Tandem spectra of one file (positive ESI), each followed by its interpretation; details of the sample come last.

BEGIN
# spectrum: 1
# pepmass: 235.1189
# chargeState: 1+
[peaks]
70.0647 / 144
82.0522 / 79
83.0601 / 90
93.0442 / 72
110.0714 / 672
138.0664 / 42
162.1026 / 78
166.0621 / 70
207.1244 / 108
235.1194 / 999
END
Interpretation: Neutral formula C11H14N4O2 ([M+H]+); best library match Cyclo(his-pro), SMILES O=C1NC(Cc2cnc[nH]2)C(=O)N2CCCC12. No standard was run, so an isomer is possible. Class: Carboxylic acids and derivatives. Retention time: 1.9 min.
Peaks:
  m/z 70.0647 C4H8N+
  m/z 83.0601 C4H7N2+
  m/z 93.0442 C5H5N2+
  m/z 110.0714 C5H8N3+
  m/z 138.0664 C6H8N3O+
  m/z 162.1026 C9H12N3+
  m/z 166.0621 C7H8N3O2+
  m/z 207.1244 C10H15N4O+
  m/z 235.1194 precursor

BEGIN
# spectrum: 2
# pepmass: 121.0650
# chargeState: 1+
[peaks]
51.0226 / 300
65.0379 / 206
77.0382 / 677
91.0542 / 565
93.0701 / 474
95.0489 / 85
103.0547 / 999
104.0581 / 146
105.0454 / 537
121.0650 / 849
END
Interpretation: Composition C8H9O+; not identified further. Retention time: 1.9 min.
Peaks:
  m/z 51.0226 C4H3+
  m/z 65.0379 C5H5+
  m/z 77.0382 C6H5+
  m/z 91.0542 C7H7+
  m/z 93.0701 C7H9+
  m/z 95.0489 C6H7O+
  m/z 103.0547 C8H7+
  m/z 121.0650 precursor

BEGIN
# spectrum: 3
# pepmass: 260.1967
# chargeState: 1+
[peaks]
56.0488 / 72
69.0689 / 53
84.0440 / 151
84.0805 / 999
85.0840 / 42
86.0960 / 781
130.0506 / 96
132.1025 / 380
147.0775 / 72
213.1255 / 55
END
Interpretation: Ion C12H26N3O3+, likely [M+H]+ of C12H25N3O3; structure open. Class: Carboxylic acids and derivatives. Retention time: 1.9 min.
Peaks:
  m/z 56.0488 C3H6N+
  m/z 84.0440 C4H6NO+
  m/z 84.0805 C5H10N+
  m/z 86.0960 C5H12N+
  m/z 130.0506 C5H8NO3+
  m/z 132.1025 C6H14NO2+
  m/z 147.0775 C5H11N2O3+

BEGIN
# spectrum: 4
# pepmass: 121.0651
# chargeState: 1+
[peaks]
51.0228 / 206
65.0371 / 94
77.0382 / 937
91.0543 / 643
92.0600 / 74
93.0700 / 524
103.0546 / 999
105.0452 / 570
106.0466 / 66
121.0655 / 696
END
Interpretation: Composition C8H9O+; not identified further. Retention time: 1.9 min.
Peaks:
  m/z 51.0228 C4H3+
  m/z 77.0382 C6H5+
  m/z 91.0543 C7H7+
  m/z 93.0700 C7H9+
  m/z 103.0546 C8H7+
  m/z 121.0655 precursor

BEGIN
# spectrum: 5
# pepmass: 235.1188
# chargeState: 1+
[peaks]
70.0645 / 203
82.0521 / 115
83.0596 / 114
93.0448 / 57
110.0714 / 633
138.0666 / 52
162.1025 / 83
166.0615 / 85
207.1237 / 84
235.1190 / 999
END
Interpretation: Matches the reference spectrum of Cyclo(his-pro). Formula C11H14N4O2, ion [M+H]+, structure O=C1NC(Cc2cnc[nH]2)C(=O)N2CCCC12. Stereochemistry is not determined. Belongs to Carboxylic acids and derivatives. Retention time: 1.9 min.
Peaks:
  m/z 70.0645 C4H8N+
  m/z 83.0596 C4H7N2+
  m/z 93.0448 C5H5N2+
  m/z 110.0714 C5H8N3+
  m/z 138.0666 C6H8N3O+
  m/z 162.1025 C9H12N3+
  m/z 166.0615 C7H8N3O2+
  m/z 207.1237 C10H15N4O+
  m/z 235.1190 precursor

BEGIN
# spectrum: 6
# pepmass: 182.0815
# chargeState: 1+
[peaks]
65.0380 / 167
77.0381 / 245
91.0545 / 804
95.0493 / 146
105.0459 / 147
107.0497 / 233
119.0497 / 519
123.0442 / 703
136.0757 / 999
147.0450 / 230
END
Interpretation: Tyrosine, C9H11NO3, [M+H]+, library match (level 2). SMILES NC(Cc1ccc(O)cc1)C(=O)O No standard was run, so an isomer is possible. Class: Carboxylic acids and derivatives. Retention time: 1.9 min.
Peaks:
  m/z 65.0380 C5H5+
  m/z 77.0381 C6H5+ phenyl
  m/z 91.0545 C7H7+ benzyl/tropylium
  m/z 95.0493 C6H7O+
  m/z 107.0497 C7H7O+ hydroxybenzyl
  m/z 119.0497 C8H7O+
  m/z 123.0442 C7H7O2+
  m/z 136.0757 C8H10NO+ tyrosine immonium
  m/z 147.0450 C9H7O2+

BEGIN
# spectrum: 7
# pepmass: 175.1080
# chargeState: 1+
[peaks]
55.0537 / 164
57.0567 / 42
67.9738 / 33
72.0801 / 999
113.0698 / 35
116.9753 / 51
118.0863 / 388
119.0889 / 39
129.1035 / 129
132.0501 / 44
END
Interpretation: Neutral formula C7H14N2O3 ([M+H]+); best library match Gly-Val, SMILES CC(C)C(NC(=O)CN)C(=O)O. Stereochemistry is not determined. Belongs to Organic acids and derivatives > Carboxylic acids and derivatives. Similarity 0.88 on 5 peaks. Retention time: 1.9 min.
Peaks:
  m/z 55.0537 C4H7+
  m/z 72.0801 C4H10N+ valine immonium
  m/z 118.0863 C5H12NO2+

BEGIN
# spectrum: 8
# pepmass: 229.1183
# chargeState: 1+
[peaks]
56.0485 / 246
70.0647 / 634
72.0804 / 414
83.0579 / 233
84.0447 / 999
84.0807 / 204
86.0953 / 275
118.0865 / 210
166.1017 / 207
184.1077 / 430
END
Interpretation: Composition C10H17N2O4+; not identified further. Class: Carboxylic acids and derivatives. Retention time: 1.9 min.
Chance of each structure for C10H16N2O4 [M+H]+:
  0.18 Pyroglutamylvaline, CC(C)C(NC(=O)C1CCC(=O)N1)C(=O)O
  0.82 none of these
Peaks:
  m/z 70.0647 C4H8N+
  m/z 72.0804 C4H10N+
  m/z 84.0447 C4H6NO+
  m/z 84.0807 C5H10N+
  m/z 118.0865 C5H12NO2+

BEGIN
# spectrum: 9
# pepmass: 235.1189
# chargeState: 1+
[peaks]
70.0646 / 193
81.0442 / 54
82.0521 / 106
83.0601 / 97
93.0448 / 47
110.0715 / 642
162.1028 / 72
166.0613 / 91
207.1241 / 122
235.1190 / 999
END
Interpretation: Neutral formula C11H14N4O2 ([M+H]+); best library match Cyclo(his-pro), SMILES O=C1NC(Cc2cnc[nH]2)C(=O)N2CCCC12. Compound class: Organic acids and derivatives / Carboxylic acids and derivatives. Retention time: 1.9 min.
Peaks:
  m/z 70.0646 C4H8N+
  m/z 81.0442 C4H5N2+
  m/z 83.0601 C4H7N2+
  m/z 93.0448 C5H5N2+
  m/z 110.0715 C5H8N3+
  m/z 162.1028 C9H12N3+
  m/z 166.0613 C7H8N3O2+
  m/z 207.1241 C10H15N4O+
  m/z 235.1190 precursor

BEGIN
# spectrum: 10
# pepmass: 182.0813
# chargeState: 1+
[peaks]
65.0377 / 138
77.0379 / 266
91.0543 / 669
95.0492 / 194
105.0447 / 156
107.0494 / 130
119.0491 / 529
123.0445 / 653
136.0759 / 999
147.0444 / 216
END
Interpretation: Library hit: Tyrosine; C9H11NO3; [M+H]+; NC(Cc1ccc(O)cc1)C(=O)O. Compound class: Organic acids and derivatives > Carboxylic acids and derivatives. Retention time: 1.9 min.
Peaks:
  m/z 65.0377 C5H5+
  m/z 77.0379 C6H5+ phenyl
  m/z 91.0543 C7H7+ benzyl/tropylium
  m/z 95.0492 C6H7O+
  m/z 107.0494 C7H7O+ hydroxybenzyl
  m/z 119.0491 C8H7O+
  m/z 123.0445 C7H7O2+
  m/z 136.0759 C8H10NO+ tyrosine immonium
  m/z 147.0444 C9H7O2+

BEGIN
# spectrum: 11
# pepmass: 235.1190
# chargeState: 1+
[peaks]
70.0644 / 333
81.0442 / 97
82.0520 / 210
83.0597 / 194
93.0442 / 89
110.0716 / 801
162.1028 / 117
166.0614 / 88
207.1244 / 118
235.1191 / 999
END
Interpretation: Putatively Cyclo(his-pro) (C11H14N4O2, [M+H]+): O=C1NC(Cc2cnc[nH]2)C(=O)N2CCCC12. Compound class: Organic acids and derivatives / Carboxylic acids and derivatives. Retention time: 2.0 min.
Peaks:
  m/z 70.0644 C4H8N+
  m/z 81.0442 C4H5N2+
  m/z 83.0597 C4H7N2+
  m/z 93.0442 C5H5N2+
  m/z 110.0716 C5H8N3+
  m/z 162.1028 C9H12N3+
  m/z 166.0614 C7H8N3O2+
  m/z 207.1244 C10H15N4O+
  m/z 235.1191 precursor

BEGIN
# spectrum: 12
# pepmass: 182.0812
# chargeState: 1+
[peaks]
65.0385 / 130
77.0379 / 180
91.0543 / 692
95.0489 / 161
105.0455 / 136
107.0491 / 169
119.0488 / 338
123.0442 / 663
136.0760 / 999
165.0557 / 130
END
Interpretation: Tyrosine, C9H11NO3, [M+H]+, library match (level 2). SMILES c1(CC(N)C(=O)O)ccc(O)cc1. Belongs to Carboxylic acids and derivatives. Retention time: 2.0 min.
Peaks:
  m/z 65.0385 C5H5+
  m/z 77.0379 C6H5+ phenyl
  m/z 91.0543 C7H7+ benzyl/tropylium
  m/z 95.0489 C6H7O+
  m/z 107.0491 C7H7O+ hydroxybenzyl
  m/z 119.0488 C8H7O+
  m/z 123.0442 C7H7O2+
  m/z 136.0760 C8H10NO+ tyrosine immonium
  m/z 165.0557 C9H9O3+

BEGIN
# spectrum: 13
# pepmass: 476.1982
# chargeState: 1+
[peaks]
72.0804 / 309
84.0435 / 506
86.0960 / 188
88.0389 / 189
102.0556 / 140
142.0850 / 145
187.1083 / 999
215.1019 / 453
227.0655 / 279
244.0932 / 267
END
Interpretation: Ion C18H30N5O10+, likely [M+H]+ of C18H29N5O10; structure open. Class: Polypeptides. Retention time: 2.0 min.
Chance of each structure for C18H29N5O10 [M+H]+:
  0.17 CC(C)C(NC(=O)C(N)CC(=O)O)C(=O)NC(CCC(=O)O)C(=O)NC(CC(N)=O)C(=O)O (in silico)
  0.83 none of these
Peaks:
  m/z 72.0804 C4H10N+
  m/z 86.0960 C5H12N+
  m/z 88.0389 C3H6NO2+
  m/z 102.0556 C4H8NO2+
  m/z 187.1083 C8H15N2O3+
  m/z 215.1019 C7H13N5O3+•
  m/z 227.0655 C7H9N5O4+•
  m/z 244.0932 C9H14N3O5+

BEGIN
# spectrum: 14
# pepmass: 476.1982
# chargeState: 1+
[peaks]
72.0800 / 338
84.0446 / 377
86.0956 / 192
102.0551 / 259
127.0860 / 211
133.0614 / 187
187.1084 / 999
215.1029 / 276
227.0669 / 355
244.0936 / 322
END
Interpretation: Ion C18H30N5O10+, likely [M+H]+ of C18H29N5O10; structure open. Class: Polypeptides. Retention time: 2.0 min.
Chance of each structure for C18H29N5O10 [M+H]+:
  0.17 CC(C)C(NC(=O)C(N)CC(=O)O)C(=O)NC(CCC(=O)O)C(=O)NC(CC(N)=O)C(=O)O (in silico)
  0.83 none of these
Peaks:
  m/z 72.0800 C4H10N+
  m/z 84.0446 C4H6NO+
  m/z 86.0956 C5H12N+
  m/z 102.0551 C4H8NO2+
  m/z 127.0860 C6H11N2O+
  m/z 133.0614 C4H9N2O3+
  m/z 187.1084 C8H15N2O3+
  m/z 215.1029 C9H15N2O4+
  m/z 227.0669 C9H11N2O5+
  m/z 244.0936 C9H14N3O5+

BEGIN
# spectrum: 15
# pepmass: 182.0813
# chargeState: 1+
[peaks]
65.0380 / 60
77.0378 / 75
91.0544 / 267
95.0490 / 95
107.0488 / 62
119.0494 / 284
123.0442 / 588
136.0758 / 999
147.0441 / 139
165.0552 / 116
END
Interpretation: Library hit: Tyrosine; C9H11NO3; [M+H]+; NC(Cc1ccc(O)cc1)C(=O)O. A positional isomer or stereoisomer could give the same spectrum. Belongs to Carboxylic acids and derivatives. Retention time: 2.0 min.
Peaks:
  m/z 65.0380 C5H5+
  m/z 77.0378 C6H5+
  m/z 91.0544 C7H7+
  m/z 95.0490 C6H7O+
  m/z 107.0488 C7H7O+
  m/z 119.0494 C8H7O+
  m/z 123.0442 C7H7O2+
  m/z 136.0758 C8H10NO+
  m/z 147.0441 C9H7O2+
  m/z 165.0552 C9H9O3+

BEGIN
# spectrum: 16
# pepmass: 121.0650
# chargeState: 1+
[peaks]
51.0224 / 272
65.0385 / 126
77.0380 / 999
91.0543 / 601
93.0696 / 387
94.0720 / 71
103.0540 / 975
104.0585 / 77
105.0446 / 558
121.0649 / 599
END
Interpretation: Composition C8H9O+; not identified further. Class: Benzene and substituted derivatives. Retention time: 2.0 min.
Peaks:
  m/z 51.0224 C4H3+
  m/z 65.0385 C5H5+
  m/z 77.0380 C6H5+
  m/z 91.0543 C7H7+
  m/z 93.0696 C7H9+
  m/z 103.0540 C8H7+
  m/z 121.0649 precursor

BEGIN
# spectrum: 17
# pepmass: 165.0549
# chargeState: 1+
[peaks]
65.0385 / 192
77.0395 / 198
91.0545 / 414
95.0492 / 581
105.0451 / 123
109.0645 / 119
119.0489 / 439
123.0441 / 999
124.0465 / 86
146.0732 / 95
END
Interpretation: Composition C9H9O3+; not identified further. Retention time: 2.0 min.
Peaks:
  m/z 65.0385 C5H5+
  m/z 77.0395 C6H5+
  m/z 91.0545 C7H7+
  m/z 95.0492 C6H7O+
  m/z 109.0645 C7H9O+
  m/z 119.0489 C8H7O+
  m/z 123.0441 C7H7O2+

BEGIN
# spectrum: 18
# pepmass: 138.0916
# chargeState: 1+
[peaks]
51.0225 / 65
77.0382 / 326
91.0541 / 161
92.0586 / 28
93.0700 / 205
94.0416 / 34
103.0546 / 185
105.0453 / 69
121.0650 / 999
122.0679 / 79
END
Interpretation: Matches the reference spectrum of Tyramine. Formula C8H11NO, ion [M+H]+, structure NCCc1ccc(O)cc1. Could also be m-Tyramine (NCCc1cccc(O)c1). (Benzenoids > Benzene and substituted derivatives). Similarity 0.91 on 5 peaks. Retention time: 2.0 min.
Peaks:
  m/z 77.0382 C6H5+
  m/z 91.0541 C7H7+
  m/z 93.0700 C7H9+
  m/z 103.0546 C8H7+
  m/z 121.0650 C8H9O+

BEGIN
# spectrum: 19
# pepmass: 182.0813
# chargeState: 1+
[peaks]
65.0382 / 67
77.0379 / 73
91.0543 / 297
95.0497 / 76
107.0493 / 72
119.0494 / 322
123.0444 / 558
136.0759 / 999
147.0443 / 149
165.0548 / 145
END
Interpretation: Level 2: Tyrosine | C9H11NO3 | [M+H]+ | NC(Cc1ccc(O)cc1)C(=O)O. Belongs to Organic acids and derivatives > Carboxylic acids and derivatives. Retention time: 2.0 min.
Peaks:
  m/z 65.0382 C5H5+
  m/z 77.0379 C6H5+
  m/z 91.0543 C7H7+
  m/z 95.0497 C6H7O+
  m/z 107.0493 C7H7O+
  m/z 119.0494 C8H7O+
  m/z 123.0444 C7H7O2+
  m/z 136.0759 C8H10NO+
  m/z 147.0443 C9H7O2+
  m/z 165.0548 C9H9O3+

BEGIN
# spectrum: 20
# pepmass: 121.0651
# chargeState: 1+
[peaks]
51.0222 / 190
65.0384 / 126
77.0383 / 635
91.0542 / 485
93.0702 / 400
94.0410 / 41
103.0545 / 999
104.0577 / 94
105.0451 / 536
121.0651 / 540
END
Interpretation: Composition C8H9O+; not identified further. Retention time: 2.0 min.
Peaks:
  m/z 51.0222 C4H3+
  m/z 65.0384 C5H5+
  m/z 77.0383 C6H5+
  m/z 91.0542 C7H7+
  m/z 93.0702 C7H9+
  m/z 103.0545 C8H7+
  m/z 121.0651 precursor

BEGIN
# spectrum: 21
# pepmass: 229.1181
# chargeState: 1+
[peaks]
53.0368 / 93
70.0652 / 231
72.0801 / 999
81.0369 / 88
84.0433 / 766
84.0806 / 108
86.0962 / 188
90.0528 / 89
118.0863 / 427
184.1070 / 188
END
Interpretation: Composition C10H17N2O4+; not identified further. Class: Carboxylic acids and derivatives. Retention time: 2.0 min.
Peaks:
  m/z 70.0652 C4H8N+
  m/z 72.0801 C4H10N+
  m/z 84.0806 C5H10N+
  m/z 86.0962 C5H12N+
  m/z 118.0863 C5H12NO2+

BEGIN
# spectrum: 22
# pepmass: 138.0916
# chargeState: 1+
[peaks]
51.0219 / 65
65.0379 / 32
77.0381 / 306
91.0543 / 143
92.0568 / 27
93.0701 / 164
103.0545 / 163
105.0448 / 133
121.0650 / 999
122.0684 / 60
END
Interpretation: Putatively Tyramine (C8H11NO, [M+H]+): NCCc1ccc(O)cc1 Alternative with the same formula: Phenylethanolamine (NCC(O)c1ccccc1). Compound class: Benzenoids > Benzene and substituted derivatives. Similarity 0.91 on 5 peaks. Retention time: 2.0 min.
Peaks:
  m/z 77.0381 C6H5+
  m/z 91.0543 C7H7+
  m/z 93.0701 C7H9+
  m/z 103.0545 C8H7+
  m/z 121.0650 C8H9O+

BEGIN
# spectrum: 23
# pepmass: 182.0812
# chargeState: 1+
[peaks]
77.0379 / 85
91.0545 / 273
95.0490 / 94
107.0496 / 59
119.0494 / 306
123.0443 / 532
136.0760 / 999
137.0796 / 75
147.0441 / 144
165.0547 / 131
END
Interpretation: [M+H]+, C9H11NO3, NC(Cc1ccc(O)cc1)C(=O)O, Tyrosine [level 2] Regioisomers cannot be ruled out by MS2. Compound class: Carboxylic acids and derivatives. Retention time: 2.0 min.
Peaks:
  m/z 77.0379 C6H5+
  m/z 91.0545 C7H7+
  m/z 95.0490 C6H7O+
  m/z 107.0496 C7H7O+
  m/z 119.0494 C8H7O+
  m/z 123.0443 C7H7O2+
  m/z 136.0760 C8H10NO+
  m/z 147.0441 C9H7O2+
  m/z 165.0547 C9H9O3+

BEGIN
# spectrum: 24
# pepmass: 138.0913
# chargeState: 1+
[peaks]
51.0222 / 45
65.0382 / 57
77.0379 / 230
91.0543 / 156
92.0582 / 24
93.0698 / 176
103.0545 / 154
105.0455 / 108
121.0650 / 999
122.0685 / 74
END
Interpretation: C8H11NO, seen as [M+H]+. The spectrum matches Tyramine, c1cc(O)ccc1CCN (MSI level 2). The isomer m-Tyramine (NCCc1cccc(O)c1) fits about as well. Compound class: Benzene and substituted derivatives. Retention time: 2.0 min.
Peaks:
  m/z 51.0222 C4H3+
  m/z 65.0382 C5H5+
  m/z 77.0379 C6H5+
  m/z 91.0543 C7H7+
  m/z 93.0698 C7H9+
  m/z 103.0545 C8H7+
  m/z 121.0650 C8H9O+

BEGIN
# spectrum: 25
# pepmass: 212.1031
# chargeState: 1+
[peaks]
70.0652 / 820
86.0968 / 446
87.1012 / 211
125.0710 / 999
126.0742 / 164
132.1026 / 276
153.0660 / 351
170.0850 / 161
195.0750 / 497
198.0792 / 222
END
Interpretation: Ion C9H14N3O3+, likely [M+H]+ of C9H13N3O3; structure open. Class: Carboxylic acids and derivatives. Retention time: 2.1 min.
Chance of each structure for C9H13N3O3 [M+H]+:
  0.13 NC(=O)CC1NC(=O)C2CCCN2C1=O (in silico)
  0.87 none of these
Peaks:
  m/z 70.0652 C4H8N+
  m/z 86.0968 C5H12N+
  m/z 125.0710 C6H9N2O+
  m/z 153.0660 C7H9N2O2+

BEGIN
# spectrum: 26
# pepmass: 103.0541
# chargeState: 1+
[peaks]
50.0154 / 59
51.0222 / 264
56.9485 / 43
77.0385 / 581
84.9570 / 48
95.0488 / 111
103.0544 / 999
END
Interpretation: Composition C8H7+; not identified further. Retention time: 2.1 min.
Peaks:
  m/z 50.0154 C4H2+•
  m/z 51.0222 C4H3+
  m/z 77.0385 C6H5+
  m/z 103.0544 precursor

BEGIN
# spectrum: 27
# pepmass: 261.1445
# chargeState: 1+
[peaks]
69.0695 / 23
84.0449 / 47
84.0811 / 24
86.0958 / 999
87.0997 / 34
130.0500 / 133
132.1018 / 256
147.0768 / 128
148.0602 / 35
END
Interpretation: Ion C11H21N2O5+, likely [M+H]+ of C11H20N2O5; structure open. Class: Carboxylic acids and derivatives. Retention time: 2.1 min.
Chance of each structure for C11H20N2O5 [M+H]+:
  0.22 gamma-Glutamylleucine, CC(C)CC(NC(=O)CCC(N)C(=O)O)C(=O)O
  0.09 gamma-Glu-Ile, CCC(C)C(NC(=O)CCC(N)C(=O)O)C(=O)O
  0.05 2-[[(4S)-4-amino-4-carboxybutanoyl]amino]hexanoic acid, CCCCC(NC(=O)CCC(N)C(=O)O)C(=O)O
  0.04 Glu-Leu, CC(C)CC(NC(=O)C(N)CCC(=O)O)C(=O)O
  0.60 none of these
Peaks:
  m/z 84.0449 C4H6NO+
  m/z 86.0958 C5H12N+
  m/z 130.0500 C5H8NO3+
  m/z 132.1018 C6H14NO2+
  m/z 147.0768 C5H11N2O3+

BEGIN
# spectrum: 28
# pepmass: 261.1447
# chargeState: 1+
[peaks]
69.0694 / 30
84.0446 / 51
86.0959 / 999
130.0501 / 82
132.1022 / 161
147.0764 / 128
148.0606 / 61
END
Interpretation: Formula C11H20N2O5, ion [M+H]+. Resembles Leu-Glu (CC(C)CC(N)C(=O)NC(CCC(=O)O)C(=O)O) but not peak for peak; possibly an isomer. Could also be Isoleucylglutamate (CCC(C)C(N)C(=O)NC(CCC(=O)O)C(=O)O). Compound class: Organic acids and derivatives > Carboxylic acids and derivatives. Retention time: 2.1 min.
Peaks:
  m/z 69.0694 C5H9+
  m/z 84.0446 C4H6NO+
  m/z 86.0959 C5H12N+
  m/z 130.0501 C5H8NO3+
  m/z 147.0764 C5H11N2O3+
  m/z 148.0606 C5H10NO4+

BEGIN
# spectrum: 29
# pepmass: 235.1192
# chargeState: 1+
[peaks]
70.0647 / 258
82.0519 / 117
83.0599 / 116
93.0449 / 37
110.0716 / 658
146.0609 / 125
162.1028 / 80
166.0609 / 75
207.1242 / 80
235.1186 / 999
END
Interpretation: [M+H]+ of Cyclo(his-pro) (C11H14N4O2); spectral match. O=C1NC(Cc2cnc[nH]2)C(=O)N2CCCC12 No standard was run, so an isomer is possible. Class: Organic acids and derivatives > Carboxylic acids and derivatives. Retention time: 2.1 min.
Peaks:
  m/z 70.0647 C4H8N+
  m/z 83.0599 C4H7N2+
  m/z 93.0449 C5H5N2+
  m/z 110.0716 C5H8N3+
  m/z 162.1028 C9H12N3+
  m/z 166.0609 C7H8N3O2+
  m/z 207.1242 C10H15N4O+
  m/z 235.1186 precursor

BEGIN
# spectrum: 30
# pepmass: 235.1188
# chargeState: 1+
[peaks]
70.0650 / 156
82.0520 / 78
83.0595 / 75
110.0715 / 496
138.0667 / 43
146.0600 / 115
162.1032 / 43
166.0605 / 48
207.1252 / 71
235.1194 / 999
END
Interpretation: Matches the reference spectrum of Cyclo(his-pro). Formula C11H14N4O2, ion [M+H]+, structure C1CC2C(=O)NC(Cc3cnc[nH]3)C(=O)N2C1. (Carboxylic acids and derivatives). Retention time: 2.1 min.
Peaks:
  m/z 70.0650 C4H8N+
  m/z 110.0715 C5H8N3+
  m/z 138.0667 C6H8N3O+
  m/z 162.1032 C9H12N3+
  m/z 166.0605 C7H8N3O2+
  m/z 207.1252 C10H15N4O+
  m/z 235.1194 precursor

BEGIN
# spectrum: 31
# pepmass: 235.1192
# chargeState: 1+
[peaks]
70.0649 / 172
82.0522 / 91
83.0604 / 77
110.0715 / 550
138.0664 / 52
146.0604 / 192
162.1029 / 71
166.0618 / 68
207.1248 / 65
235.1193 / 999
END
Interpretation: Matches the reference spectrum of Cyclo(his-pro). Formula C11H14N4O2, ion [M+H]+, structure N12CCCC1C(=O)NC(Cc1cnc[nH]1)C2=O. A positional isomer or stereoisomer could give the same spectrum. Class: Carboxylic acids and derivatives. Retention time: 2.2 min.
Peaks:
  m/z 70.0649 C4H8N+
  m/z 83.0604 C4H7N2+
  m/z 110.0715 C5H8N3+
  m/z 138.0664 C6H8N3O+
  m/z 162.1029 C9H12N3+
  m/z 166.0618 C7H8N3O2+
  m/z 207.1248 C10H15N4O+
  m/z 235.1193 precursor

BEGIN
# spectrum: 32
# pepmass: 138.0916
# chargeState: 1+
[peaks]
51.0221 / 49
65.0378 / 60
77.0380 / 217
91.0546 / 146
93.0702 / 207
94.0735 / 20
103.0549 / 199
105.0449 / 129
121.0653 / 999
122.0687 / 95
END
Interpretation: [M+H]+, C8H11NO, NCCc1ccc(O)cc1, Tyramine [level 2] The isomer m-Tyramine (NCCc1cccc(O)c1) fits about as well. (Benzenoids > Benzene and substituted derivatives). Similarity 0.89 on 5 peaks. Retention time: 2.2 min.
Peaks:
  m/z 51.0221 C4H3+
  m/z 65.0378 C5H5+
  m/z 77.0380 C6H5+
  m/z 91.0546 C7H7+
  m/z 93.0702 C7H9+
  m/z 103.0549 C8H7+
  m/z 121.0653 C8H9O+

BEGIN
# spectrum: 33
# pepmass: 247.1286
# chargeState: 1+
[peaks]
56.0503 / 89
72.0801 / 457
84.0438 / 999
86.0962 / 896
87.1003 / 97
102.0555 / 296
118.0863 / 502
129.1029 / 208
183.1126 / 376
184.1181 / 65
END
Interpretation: Composition C10H19N2O5+; not identified further. Class: Carboxylic acids and derivatives. Retention time: 2.2 min.
Peaks:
  m/z 56.0503 C3H6N+
  m/z 72.0801 C4H10N+
  m/z 84.0438 C4H6NO+
  m/z 86.0962 C5H12N+
  m/z 102.0555 C4H8NO2+
  m/z 118.0863 C5H12NO2+
  m/z 129.1029 C6H13N2O+
  m/z 183.1126 C9H15N2O2+

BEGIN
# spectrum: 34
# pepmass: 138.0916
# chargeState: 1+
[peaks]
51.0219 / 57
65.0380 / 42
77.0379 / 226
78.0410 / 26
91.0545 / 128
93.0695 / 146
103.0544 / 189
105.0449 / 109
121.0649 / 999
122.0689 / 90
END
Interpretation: Level 2: Tyramine | C8H11NO | [M+H]+ | NCCc1ccc(O)cc1 The isomer Phenylethanolamine (NCC(O)c1ccccc1) fits about as well. Compound class: Benzenoids / Benzene and substituted derivatives. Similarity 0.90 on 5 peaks. Retention time: 2.2 min.
Peaks:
  m/z 77.0379 C6H5+
  m/z 91.0545 C7H7+
  m/z 93.0695 C7H9+
  m/z 103.0544 C8H7+
  m/z 121.0649 C8H9O+

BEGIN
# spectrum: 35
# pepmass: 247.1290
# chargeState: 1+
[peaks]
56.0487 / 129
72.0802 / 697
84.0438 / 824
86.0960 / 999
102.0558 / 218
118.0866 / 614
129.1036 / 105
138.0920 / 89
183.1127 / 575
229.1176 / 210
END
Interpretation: Composition C10H19N2O5+; not identified further. Class: Carboxylic acids and derivatives. Retention time: 2.2 min.
Peaks:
  m/z 56.0487 C3H6N+
  m/z 72.0802 C4H10N+
  m/z 84.0438 C4H6NO+
  m/z 86.0960 C5H12N+
  m/z 102.0558 C4H8NO2+
  m/z 118.0866 C5H12NO2+
  m/z 138.0920 C8H12NO+
  m/z 183.1127 C9H15N2O2+
  m/z 229.1176 C10H17N2O4+

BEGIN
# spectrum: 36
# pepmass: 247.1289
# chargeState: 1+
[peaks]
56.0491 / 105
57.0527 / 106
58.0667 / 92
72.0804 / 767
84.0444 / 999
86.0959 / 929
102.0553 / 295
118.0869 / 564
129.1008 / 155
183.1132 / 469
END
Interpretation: Composition C10H19N2O5+; not identified further. Class: Carboxylic acids and derivatives. Retention time: 2.2 min.
Peaks:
  m/z 56.0491 C3H6N+
  m/z 72.0804 C4H10N+
  m/z 84.0444 C4H6NO+
  m/z 86.0959 C5H12N+
  m/z 102.0553 C4H8NO2+
  m/z 118.0869 C5H12NO2+
  m/z 183.1132 C9H15N2O2+

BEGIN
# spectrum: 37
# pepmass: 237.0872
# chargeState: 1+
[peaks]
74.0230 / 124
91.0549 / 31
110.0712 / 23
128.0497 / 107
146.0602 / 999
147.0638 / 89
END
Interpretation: Composition C11H13N2O4+; not identified further. Retention time: 2.2 min.
Peaks:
  m/z 74.0230 C2H4NO2+
  m/z 128.0497 C9H6N+
  m/z 146.0602 C9H8NO+

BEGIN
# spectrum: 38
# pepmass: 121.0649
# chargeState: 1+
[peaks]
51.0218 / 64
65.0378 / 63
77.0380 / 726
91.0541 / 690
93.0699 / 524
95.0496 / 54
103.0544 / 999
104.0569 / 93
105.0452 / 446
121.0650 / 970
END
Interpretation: Composition C8H9O+; not identified further. Retention time: 2.2 min.
Peaks:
  m/z 65.0378 C5H5+
  m/z 77.0380 C6H5+
  m/z 91.0541 C7H7+
  m/z 93.0699 C7H9+
  m/z 95.0496 C6H7O+
  m/z 103.0544 C8H7+
  m/z 121.0650 precursor

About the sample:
Organism: Pseudomonas aeruginosa
Acquired on: timsTOF Pro
Study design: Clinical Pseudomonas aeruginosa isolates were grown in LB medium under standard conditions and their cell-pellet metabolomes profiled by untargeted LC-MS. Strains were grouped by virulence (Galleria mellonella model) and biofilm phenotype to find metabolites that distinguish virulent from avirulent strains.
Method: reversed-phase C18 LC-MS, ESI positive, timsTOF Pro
Medium: LB medium
Strain: isolate Psae1837
Time: grown to OD600 about 2
Material: bacterial cell pellet
Extract: methanol
Dataset: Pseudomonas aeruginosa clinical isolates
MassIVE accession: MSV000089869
